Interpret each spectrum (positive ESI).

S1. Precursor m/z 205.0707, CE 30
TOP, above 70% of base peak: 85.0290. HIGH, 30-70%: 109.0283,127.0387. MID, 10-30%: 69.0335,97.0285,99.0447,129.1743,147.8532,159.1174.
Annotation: Composition C8H13O6+; not identified further. Estimated probability 1.00. Elutes at 11.0 min.
Peak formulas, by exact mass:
- 127.0387 = C6H7O3+ (loss of C2H6O3)
- 109.0283 = C6H5O2+ (loss of C2H8O4)
- 99.0447 = C5H7O2+
- 97.0285 = C5H5O2+
- 85.0290 = C4H5O2+
- 69.0335 = C4H5O+

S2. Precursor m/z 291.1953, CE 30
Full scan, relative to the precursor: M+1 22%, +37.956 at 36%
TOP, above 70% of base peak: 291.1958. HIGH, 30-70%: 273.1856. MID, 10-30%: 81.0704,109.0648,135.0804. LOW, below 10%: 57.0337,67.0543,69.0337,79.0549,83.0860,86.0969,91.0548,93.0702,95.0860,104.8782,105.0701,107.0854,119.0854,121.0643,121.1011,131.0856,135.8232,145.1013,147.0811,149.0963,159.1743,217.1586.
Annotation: Level 4: C18H27O3+. Elutes at 11.0 min.
Peak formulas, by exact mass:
- 291.1958 = precursor
- 273.1856 = C18H25O2+ (loss of H2O)
- 217.1586 = C15H21O+ (loss of C3H6O2)
- 159.1743 = C10H23O+
- 149.0963 = C10H13O+
- 147.0811 = C10H11O+
- 145.1013 = C11H13+
- 135.0804 = C9H11O+
- 131.0856 = C10H11+
- 121.1011 = C9H13+
- 121.0643 = C8H9O+
- 119.0854 = C9H11+
- 109.0648 = C7H9O+
- 107.0854 = C8H11+
- 105.0701 = C8H9+
- 95.0860 = C7H11+
- 93.0702 = C7H9+
- 91.0548 = C7H7+
- 83.0860 = C6H11+
- 81.0704 = C6H9+
- 79.0549 = C6H7+
- 69.0337 = C4H5O+
- 67.0543 = C5H7+
- 57.0337 = C3H5O+

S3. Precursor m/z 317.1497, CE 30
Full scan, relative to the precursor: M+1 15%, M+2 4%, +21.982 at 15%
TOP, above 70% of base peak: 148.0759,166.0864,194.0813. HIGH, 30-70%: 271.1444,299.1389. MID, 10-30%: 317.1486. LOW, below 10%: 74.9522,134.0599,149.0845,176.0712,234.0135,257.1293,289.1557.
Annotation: Composition C17H21N2O4+; not identified further. Estimated probability 0.99. Elutes at 11.0 min.
Peak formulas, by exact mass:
- 317.1486 = precursor
- 299.1389 = C17H19N2O3+ (loss of H2O)
- 289.1557 = C16H21N2O3+ (loss of CO)
- 271.1444 = C16H19N2O2+ (loss of CH2O2)
- 257.1293 = C15H17N2O2+ (loss of C2H4O2)
- 194.0813 = C10H12NO3+
- 176.0712 = C10H10NO2+
- 166.0864 = C9H12NO2+
- 148.0759 = C9H10NO+
- 134.0599 = C8H8NO+

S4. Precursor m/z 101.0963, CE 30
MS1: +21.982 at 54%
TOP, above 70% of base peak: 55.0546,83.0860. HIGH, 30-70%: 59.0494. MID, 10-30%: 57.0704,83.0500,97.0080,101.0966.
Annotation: Likely formula C6H12O ([M+H]+, ion C6H13O+). Estimated probability 0.88. Elutes at 11.0 min.
Ranked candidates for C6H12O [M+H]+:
- Ethyl isopropyl ketone, CCC(=O)C(C)C, p=0.12
- Methyl isobutyl ketone, CC(=O)CC(C)C, p=0.03
- other, p=0.85
Peak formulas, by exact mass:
- 101.0966 = precursor
- 83.0860 = C6H11+ (loss of H2O)
- 59.0494 = C3H7O+ (loss of C3H6)
- 57.0704 = C4H9+ (loss of C2H4O)
- 55.0546 = C4H7+ (loss of C2H6O)

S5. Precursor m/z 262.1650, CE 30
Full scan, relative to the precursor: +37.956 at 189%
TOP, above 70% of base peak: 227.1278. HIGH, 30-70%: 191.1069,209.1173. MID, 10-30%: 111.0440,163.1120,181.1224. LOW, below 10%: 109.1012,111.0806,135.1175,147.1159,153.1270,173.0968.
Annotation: Likely formula C12H20O5 ([M+NH4]+, ion C12H24NO5+). Estimated probability 0.98. Elutes at 11.1 min.
Ranked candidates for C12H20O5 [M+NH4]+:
- 4-Oxododecanedioic acid, O=C(O)CCCCCCCC(=O)CCC(=O)O, p=0.30
- 6-Oxododecanedioic acid, O=C(O)CCCCCC(=O)CCCCC(=O)O, p=0.04
- other, p=0.66
Peak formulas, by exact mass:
- 227.1278 = C12H19O4+ (loss of H2O + NH3)
- 209.1173 = C12H17O3+ (loss of 2 H2O + NH3)
- 191.1069 = C12H15O2+ (loss of H9NO3)
- 181.1224 = C11H17O2+ (loss of CH7NO3)
- 163.1120 = C11H15O+ (loss of CH9NO4)
- 153.1270 = C10H17O+
- 111.0440 = C6H7O2+

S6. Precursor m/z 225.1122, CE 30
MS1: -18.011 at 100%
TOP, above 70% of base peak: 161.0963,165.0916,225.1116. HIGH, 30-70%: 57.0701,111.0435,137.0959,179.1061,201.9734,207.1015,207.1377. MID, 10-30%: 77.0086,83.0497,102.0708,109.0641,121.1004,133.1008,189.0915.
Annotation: Composition C12H17O4+; not identified further. Estimated probability 1.00. Elutes at 11.0 min.
Peak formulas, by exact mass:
- 225.1116 = precursor
- 207.1015 = C12H15O3+ (loss of H2O)
- 189.0915 = C12H13O2+ (loss of 2 H2O)
- 179.1061 = C11H15O2+ (loss of CH2O2)
- 165.0916 = C10H13O2+ (loss of C2H4O2)
- 161.0963 = C11H13O+ (loss of CH2O2 + H2O)
- 137.0959 = C9H13O+ (loss of C3H4O3)
- 133.1008 = C10H13+ (loss of C2H4O4)
- 121.1004 = C9H13+
- 111.0435 = C6H7O2+
- 109.0641 = C7H9O+
- 83.0497 = C5H7O+
- 57.0701 = C4H9+

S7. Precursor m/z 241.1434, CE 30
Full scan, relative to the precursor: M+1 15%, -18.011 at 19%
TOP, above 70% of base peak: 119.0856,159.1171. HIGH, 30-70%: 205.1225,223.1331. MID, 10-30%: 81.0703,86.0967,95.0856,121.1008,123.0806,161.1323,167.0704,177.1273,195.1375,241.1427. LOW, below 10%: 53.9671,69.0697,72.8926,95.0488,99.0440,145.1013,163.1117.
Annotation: Best formula C13H20O4 as [M+H]+; not identified further. Elutes at 10.9 min.
Peak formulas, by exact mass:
- 241.1427 = precursor
- 223.1331 = C13H19O3+ (loss of H2O)
- 205.1225 = C13H17O2+ (loss of 2 H2O)
- 195.1375 = C12H19O2+ (loss of CH2O2)
- 177.1273 = C12H17O+ (loss of CH2O2 + H2O)
- 167.0704 = C9H11O3+ (loss of C4H10O)
- 163.1117 = C11H15O+ (loss of C2H6O3)
- 161.1323 = C12H17+ (loss of CH4O4)
- 159.1171 = C12H15+ (loss of CH6O4)
- 145.1013 = C11H13+ (loss of C2H8O4)
- 123.0806 = C8H11O+
- 121.1008 = C9H13+
- 119.0856 = C9H11+
- 99.0440 = C5H7O2+
- 95.0856 = C7H11+
- 95.0488 = C6H7O+
- 81.0703 = C6H9+
- 69.0697 = C5H9+

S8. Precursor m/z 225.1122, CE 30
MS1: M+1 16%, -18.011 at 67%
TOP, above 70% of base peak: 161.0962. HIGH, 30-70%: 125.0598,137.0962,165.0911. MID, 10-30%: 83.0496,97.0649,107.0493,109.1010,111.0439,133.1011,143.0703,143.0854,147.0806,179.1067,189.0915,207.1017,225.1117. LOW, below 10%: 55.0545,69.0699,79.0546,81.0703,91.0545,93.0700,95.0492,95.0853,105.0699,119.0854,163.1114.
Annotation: Composition C12H17O4+; not identified further. Estimated probability 1.00. Elutes at 10.9 min.
Peak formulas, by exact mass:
- 225.1117 = precursor
- 207.1017 = C12H15O3+ (loss of H2O)
- 189.0915 = C12H13O2+ (loss of 2 H2O)
- 179.1067 = C11H15O2+ (loss of CH2O2)
- 165.0911 = C10H13O2+ (loss of C2H4O2)
- 163.1114 = C11H15O+ (loss of CH2O3)
- 161.0962 = C11H13O+ (loss of CH2O2 + H2O)
- 147.0806 = C10H11O+ (loss of C2H6O3)
- 143.0854 = C11H11+ (loss of CH6O4)
- 143.0703 = C7H11O3+ (loss of C5H6O)
- 137.0962 = C9H13O+ (loss of C3H4O3)
- 133.1011 = C10H13+ (loss of C2H4O4)
- 125.0598 = C7H9O2+
- 119.0854 = C9H11+
- 111.0439 = C6H7O2+
- 109.1010 = C8H13+
- 107.0493 = C7H7O+
- 105.0699 = C8H9+
- 97.0649 = C6H9O+
- 93.0700 = C7H9+
- 91.0545 = C7H7+
- 83.0496 = C5H7O+
- 81.0703 = C6H9+
- 69.0699 = C5H9+
- 55.0545 = C4H7+

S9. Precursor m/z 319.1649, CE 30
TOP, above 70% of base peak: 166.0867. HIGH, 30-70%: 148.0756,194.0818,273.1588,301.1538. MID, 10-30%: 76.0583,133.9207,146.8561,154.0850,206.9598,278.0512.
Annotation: Likely formula C17H22N2O4 ([M+H]+, ion C17H23N2O4+). Estimated probability 0.92. Elutes at 11.1 min.
Peak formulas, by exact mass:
- 301.1538 = C17H21N2O3+ (loss of H2O)
- 194.0818 = C10H12NO3+
- 166.0867 = C9H12NO2+
- 148.0756 = C9H10NO+

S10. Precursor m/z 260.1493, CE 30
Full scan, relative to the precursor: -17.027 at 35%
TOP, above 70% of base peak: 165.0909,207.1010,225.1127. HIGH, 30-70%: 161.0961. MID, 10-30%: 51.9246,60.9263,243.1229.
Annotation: Composition C12H22NO5+; not identified further. Estimated probability 1.00. Elutes at 11.0 min.
Peak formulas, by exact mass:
- 243.1229 = C12H19O5+ (loss of NH3)
- 225.1127 = C12H17O4+ (loss of H2O + NH3)
- 207.1010 = C12H15O3+ (loss of 2 H2O + NH3)
- 165.0909 = C10H13O2+ (loss of C2H9NO3)
- 161.0961 = C11H13O+ (loss of CH9NO4)

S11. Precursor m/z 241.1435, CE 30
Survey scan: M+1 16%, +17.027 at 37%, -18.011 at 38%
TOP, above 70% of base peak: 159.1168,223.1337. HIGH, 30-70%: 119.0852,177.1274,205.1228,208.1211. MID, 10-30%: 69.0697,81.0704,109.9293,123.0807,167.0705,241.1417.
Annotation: Likely formula C13H20O4 ([M+H]+, ion C13H21O4+). Estimated probability 0.83. Elutes at 11.0 min.
Peak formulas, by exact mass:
- 241.1417 = precursor
- 223.1337 = C13H19O3+ (loss of H2O)
- 205.1228 = C13H17O2+ (loss of 2 H2O)
- 177.1274 = C12H17O+ (loss of CH2O2 + H2O)
- 167.0705 = C9H11O3+ (loss of C4H10O)
- 159.1168 = C12H15+ (loss of CH6O4)
- 123.0807 = C8H11O+
- 119.0852 = C9H11+
- 81.0704 = C6H9+
- 69.0697 = C5H9+

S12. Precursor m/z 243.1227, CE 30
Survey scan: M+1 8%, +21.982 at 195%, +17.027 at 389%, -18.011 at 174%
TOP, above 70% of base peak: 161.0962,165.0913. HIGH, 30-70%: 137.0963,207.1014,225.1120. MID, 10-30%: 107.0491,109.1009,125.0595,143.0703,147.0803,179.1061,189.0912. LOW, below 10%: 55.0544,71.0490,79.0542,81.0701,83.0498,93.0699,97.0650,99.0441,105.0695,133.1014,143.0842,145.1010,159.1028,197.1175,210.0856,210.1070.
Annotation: Composition C12H19O5+; not identified further. Estimated probability 1.00. Elutes at 10.9 min.
Peak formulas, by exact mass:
- 225.1120 = C12H17O4+ (loss of H2O)
- 207.1014 = C12H15O3+ (loss of 2 H2O)
- 197.1175 = C11H17O3+ (loss of CH2O2)
- 189.0912 = C12H13O2+ (loss of 3 H2O)
- 179.1061 = C11H15O2+ (loss of CH2O2 + H2O)
- 165.0913 = C10H13O2+ (loss of C2H6O3)
- 161.0962 = C11H13O+ (loss of CH6O4)
- 147.0803 = C10H11O+ (loss of C2H8O4)
- 145.1010 = C11H13+ (loss of CH6O5)
- 143.0703 = C7H11O3+
- 137.0963 = C9H13O+
- 133.1014 = C10H13+
- 125.0595 = C7H9O2+
- 109.1009 = C8H13+
- 107.0491 = C7H7O+
- 105.0695 = C8H9+
- 99.0441 = C5H7O2+
- 97.0650 = C6H9O+
- 93.0699 = C7H9+
- 83.0498 = C5H7O+
- 81.0701 = C6H9+
- 71.0490 = C4H7O+

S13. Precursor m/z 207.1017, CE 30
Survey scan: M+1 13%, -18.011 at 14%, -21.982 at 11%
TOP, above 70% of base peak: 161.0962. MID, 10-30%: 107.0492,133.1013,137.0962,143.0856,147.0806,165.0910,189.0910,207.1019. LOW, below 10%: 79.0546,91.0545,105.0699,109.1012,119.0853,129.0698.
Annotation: Composition C12H15O3+; not identified further. Estimated probability 1.00. Possibly an in-source product of S8. Elutes at 10.9 min.
Peak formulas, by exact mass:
- 207.1019 = precursor
- 189.0910 = C12H13O2+ (loss of H2O)
- 165.0910 = C10H13O2+ (loss of C2H2O)
- 161.0962 = C11H13O+ (loss of CH2O2)
- 147.0806 = C10H11O+ (loss of C2H4O2)
- 143.0856 = C11H11+ (loss of CH2O2 + H2O)
- 137.0962 = C9H13O+ (loss of C3H2O2)
- 133.1013 = C10H13+ (loss of C2H2O3)
- 129.0698 = C10H9+ (loss of C2H6O3)
- 119.0853 = C9H11+ (loss of C3H4O3)
- 109.1012 = C8H13+ (loss of C4H2O3)
- 107.0492 = C7H7O+
- 105.0699 = C8H9+
- 79.0546 = C6H7+

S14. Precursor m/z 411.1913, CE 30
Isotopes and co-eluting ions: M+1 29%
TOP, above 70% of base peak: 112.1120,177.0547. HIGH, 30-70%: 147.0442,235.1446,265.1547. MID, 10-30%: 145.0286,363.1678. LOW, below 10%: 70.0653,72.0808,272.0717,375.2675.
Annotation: Likely formula C23H26N2O5 ([M+H]+, ion C23H27N2O5+). Class: Cinnamic acids and derivatives. Estimated probability 1.00. Elutes at 10.9 min.
Ranked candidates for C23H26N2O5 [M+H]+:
- COc1cc(C=CC(=O)NCCCCNC(=O)C=Cc2ccc(O)cc2)ccc1O, p=0.48
- Coumaroyl feruloylputrescine, COc1cc(C=CC(=O)N(CCCCN)C(=O)C=Cc2ccc(O)cc2)ccc1O, p=0.04
- other, p=0.48
Peak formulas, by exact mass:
- 265.1547 = C14H21N2O3+
- 235.1446 = C13H19N2O2+
- 177.0547 = C10H9O3+
- 147.0442 = C9H7O2+
- 145.0286 = C9H5O2+
- 112.1120 = C7H14N+
- 72.0808 = C4H10N+
- 70.0653 = C4H8N+

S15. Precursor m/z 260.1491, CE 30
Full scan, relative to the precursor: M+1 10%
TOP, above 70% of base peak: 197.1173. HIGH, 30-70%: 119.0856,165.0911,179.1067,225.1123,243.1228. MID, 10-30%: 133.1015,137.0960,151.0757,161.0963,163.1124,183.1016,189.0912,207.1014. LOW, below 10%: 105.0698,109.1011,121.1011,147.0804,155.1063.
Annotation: Composition C12H22NO5+; not identified further. Estimated probability 1.00. Elutes at 11.1 min.
Peak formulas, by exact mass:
- 243.1228 = C12H19O5+ (loss of NH3)
- 225.1123 = C12H17O4+ (loss of H2O + NH3)
- 207.1014 = C12H15O3+ (loss of 2 H2O + NH3)
- 197.1173 = C11H17O3+ (loss of CH5NO2)
- 189.0912 = C12H13O2+ (loss of H9NO3)
- 183.1016 = C10H15O3+ (loss of C2H7NO2)
- 179.1067 = C11H15O2+ (loss of CH7NO3)
- 165.0911 = C10H13O2+ (loss of C2H9NO3)
- 163.1124 = C11H15O+ (loss of CH7NO4)
- 161.0963 = C11H13O+ (loss of CH9NO4)
- 155.1063 = C9H15O2+
- 151.0757 = C9H11O2+
- 147.0804 = C10H11O+
- 137.0960 = C9H13O+
- 133.1015 = C10H13+
- 121.1011 = C9H13+
- 119.0856 = C9H11+
- 109.1011 = C8H13+
- 105.0698 = C8H9+

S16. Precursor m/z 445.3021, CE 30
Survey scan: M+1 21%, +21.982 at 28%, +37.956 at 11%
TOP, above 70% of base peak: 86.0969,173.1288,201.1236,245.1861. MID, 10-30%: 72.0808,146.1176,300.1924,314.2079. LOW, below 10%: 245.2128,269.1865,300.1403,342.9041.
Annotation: Likely formula C21H40N4O6 ([M+H]+, ion C21H41N4O6+). Estimated probability 0.97. Elutes at 10.9 min.
Peak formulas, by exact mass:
- 314.2079 = C15H28N3O4+
- 300.1924 = C14H26N3O4+
- 269.1865 = C14H25N2O3+
- 245.1861 = C12H25N2O3+
- 201.1236 = C9H17N2O3+
- 173.1288 = C8H17N2O2+
- 146.1176 = C7H16NO2+
- 86.0969 = C5H12N+
- 72.0808 = C4H10N+

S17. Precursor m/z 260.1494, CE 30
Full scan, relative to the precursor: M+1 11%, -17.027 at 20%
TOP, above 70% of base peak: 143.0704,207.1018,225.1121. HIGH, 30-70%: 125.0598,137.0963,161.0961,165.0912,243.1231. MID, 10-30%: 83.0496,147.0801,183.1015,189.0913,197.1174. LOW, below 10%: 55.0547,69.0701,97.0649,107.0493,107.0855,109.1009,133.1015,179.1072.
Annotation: Composition C12H22NO5+; not identified further. Estimated probability 1.00. Elutes at 10.9 min.
Peak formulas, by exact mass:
- 243.1231 = C12H19O5+ (loss of NH3)
- 225.1121 = C12H17O4+ (loss of H2O + NH3)
- 207.1018 = C12H15O3+ (loss of 2 H2O + NH3)
- 197.1174 = C11H17O3+ (loss of CH5NO2)
- 189.0913 = C12H13O2+ (loss of H9NO3)
- 183.1015 = C10H15O3+ (loss of C2H7NO2)
- 179.1072 = C11H15O2+ (loss of CH7NO3)
- 165.0912 = C10H13O2+ (loss of C2H9NO3)
- 161.0961 = C11H13O+ (loss of CH9NO4)
- 147.0801 = C10H11O+
- 143.0704 = C7H11O3+
- 137.0963 = C9H13O+
- 125.0598 = C7H9O2+
- 109.1009 = C8H13+
- 107.0493 = C7H7O+
- 97.0649 = C6H9O+
- 83.0496 = C5H7O+

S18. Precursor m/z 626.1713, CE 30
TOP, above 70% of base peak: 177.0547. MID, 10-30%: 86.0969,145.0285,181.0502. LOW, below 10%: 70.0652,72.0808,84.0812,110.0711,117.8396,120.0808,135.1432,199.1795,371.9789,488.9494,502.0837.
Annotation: Composition C27H32NO16+; not identified further. Estimated probability 0.99. Elutes at 11.1 min.
Peak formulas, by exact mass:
- 181.0502 = C9H9O4+
- 177.0547 = C10H9O3+
- 145.0285 = C9H5O2+

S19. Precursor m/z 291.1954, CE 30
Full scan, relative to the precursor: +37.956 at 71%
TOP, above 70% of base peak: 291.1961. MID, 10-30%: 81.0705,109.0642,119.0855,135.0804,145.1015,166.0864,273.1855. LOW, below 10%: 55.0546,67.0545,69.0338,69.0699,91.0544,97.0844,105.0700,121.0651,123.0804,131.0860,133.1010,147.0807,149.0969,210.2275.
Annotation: Composition C18H27O3+; not identified further. Estimated probability 0.99. Elutes at 11.0 min.
Peak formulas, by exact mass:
- 291.1961 = precursor
- 273.1855 = C18H25O2+ (loss of H2O)
- 149.0969 = C10H13O+
- 147.0807 = C10H11O+
- 145.1015 = C11H13+
- 135.0804 = C9H11O+
- 133.1010 = C10H13+
- 131.0860 = C10H11+
- 123.0804 = C8H11O+
- 121.0651 = C8H9O+
- 119.0855 = C9H11+
- 109.0642 = C7H9O+
- 105.0700 = C8H9+
- 91.0544 = C7H7+
- 81.0705 = C6H9+
- 69.0699 = C5H9+
- 69.0338 = C4H5O+
- 67.0545 = C5H7+
- 55.0546 = C4H7+

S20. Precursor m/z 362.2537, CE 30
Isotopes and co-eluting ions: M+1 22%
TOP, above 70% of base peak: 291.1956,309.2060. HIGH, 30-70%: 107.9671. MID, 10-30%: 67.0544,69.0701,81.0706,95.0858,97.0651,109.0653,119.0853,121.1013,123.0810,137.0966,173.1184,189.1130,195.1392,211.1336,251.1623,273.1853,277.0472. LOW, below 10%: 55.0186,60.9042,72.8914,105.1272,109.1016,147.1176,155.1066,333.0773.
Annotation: Likely formula C18H32O6 ([M+NH4]+, ion C18H36NO6+). Estimated probability 0.95. Elutes at 11.0 min.
Peak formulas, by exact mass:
- 309.2060 = C18H29O4+ (loss of 2 H2O + NH3)
- 291.1956 = C18H27O3+ (loss of H9NO3)
- 273.1853 = C18H25O2+ (loss of H11NO4)
- 189.1130 = C9H17O4+
- 173.1184 = C9H17O3+
- 155.1066 = C9H15O2+
- 147.1176 = C11H15+
- 137.0966 = C9H13O+
- 123.0810 = C8H11O+
- 121.1013 = C9H13+
- 119.0853 = C9H11+
- 109.1016 = C8H13+
- 109.0653 = C7H9O+
- 97.0651 = C6H9O+
- 95.0858 = C7H11+
- 81.0706 = C6H9+
- 69.0701 = C5H9+
- 67.0544 = C5H7+
- 55.0186 = C3H3O+

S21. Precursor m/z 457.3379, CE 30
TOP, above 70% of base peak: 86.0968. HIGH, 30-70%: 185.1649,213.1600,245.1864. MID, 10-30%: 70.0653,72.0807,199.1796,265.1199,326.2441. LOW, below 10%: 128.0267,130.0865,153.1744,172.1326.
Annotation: Likely formula C23H44N4O5 ([M+H]+, ion C23H45N4O5+). Estimated probability 0.97. Elutes at 11.1 min.
Peak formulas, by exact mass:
- 326.2441 = C17H32N3O3+
- 245.1864 = C12H25N2O3+
- 213.1600 = C11H21N2O2+
- 185.1649 = C10H21N2O+
- 172.1326 = C9H18NO2+
- 130.0865 = C6H12NO2+
- 86.0968 = C5H12N+
- 72.0807 = C4H10N+
- 70.0653 = C4H8N+

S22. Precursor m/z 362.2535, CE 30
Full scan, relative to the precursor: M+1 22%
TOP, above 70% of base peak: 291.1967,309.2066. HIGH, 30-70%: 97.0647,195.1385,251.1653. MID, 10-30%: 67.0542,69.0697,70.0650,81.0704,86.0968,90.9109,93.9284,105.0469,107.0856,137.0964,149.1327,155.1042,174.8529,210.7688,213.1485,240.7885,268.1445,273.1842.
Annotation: Composition C18H36NO6+; not identified further. Estimated probability 1.00. Elutes at 10.9 min.
Peak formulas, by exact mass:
- 309.2066 = C18H29O4+ (loss of 2 H2O + NH3)
- 291.1967 = C18H27O3+ (loss of H9NO3)
- 273.1842 = C18H25O2+ (loss of H11NO4)
- 251.1653 = C15H23O3+
- 213.1485 = C12H21O3+
- 195.1385 = C12H19O2+
- 149.1327 = C11H17+
- 137.0964 = C9H13O+
- 107.0856 = C8H11+
- 97.0647 = C6H9O+
- 81.0704 = C6H9+
- 69.0697 = C5H9+
- 67.0542 = C5H7+

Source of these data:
Mass spectrometer: Thermo Q Exactive Orbitrap
Run type: pooled QC
Run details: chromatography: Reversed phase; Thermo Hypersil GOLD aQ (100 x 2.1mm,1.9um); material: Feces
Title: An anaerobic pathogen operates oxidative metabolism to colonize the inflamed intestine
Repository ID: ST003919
